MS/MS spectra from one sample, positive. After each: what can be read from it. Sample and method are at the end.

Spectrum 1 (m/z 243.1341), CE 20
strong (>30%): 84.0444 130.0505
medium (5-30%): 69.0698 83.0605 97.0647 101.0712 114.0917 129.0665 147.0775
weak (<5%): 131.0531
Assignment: C11H19N2O4+; most likely C11H18N2O4 as [M+H]+. No structure assigned. Retention 325 s.
Assigned peaks: 69.0698 C5H9+ | 83.0605 C4H7N2+ | 84.0444 C4H6NO+ | 97.0647 C6H9O+ | 101.0712 C4H9N2O+ | 114.0917 C6H12NO+ | 129.0665 C5H9N2O2+ | 130.0505 C5H8NO3+ | 147.0775 C5H11N2O3+ loss of C6H8O

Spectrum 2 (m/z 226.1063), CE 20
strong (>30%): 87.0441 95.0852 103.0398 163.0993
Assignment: The ion is C11H16NO4+. Another ion of the same compound would help confirm this. Retention 326 s.
Assigned peaks: 87.0441 C4H7O2+ | 95.0852 C7H11+ | 103.0398 C4H7O3+

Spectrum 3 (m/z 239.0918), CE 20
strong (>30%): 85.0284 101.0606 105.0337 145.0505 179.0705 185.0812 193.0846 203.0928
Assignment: C12H15O5+; most likely C12H14O5 as [M+H]+. No structure assigned. Retention 320 s.
Assigned peaks: 85.0284 C4H5O2+ | 101.0606 C5H9O2+ | 105.0337 C7H5O+ | 145.0505 C6H9O4+ loss of C6H6O | 179.0705 C10H11O3+ loss of C2H4O2 | 185.0812 C9H13O4+ loss of C3H2O | 193.0846 C11H13O3+ loss of CH2O2

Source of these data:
Species: Homo sapiens
Mass spectrometer: Bruker Impact II QqTOF
Sample metadata: material: serum; clinical group: compensated NAFLD-related cirrhosis; method: HILIC; SeQuant ZIC-pHILIC Column; Bruker Impact II QqTOF; chromatography: HILIC; SeQuant ZIC-pHILIC Column
Dataset: Cirrhosis-related metabolomics study
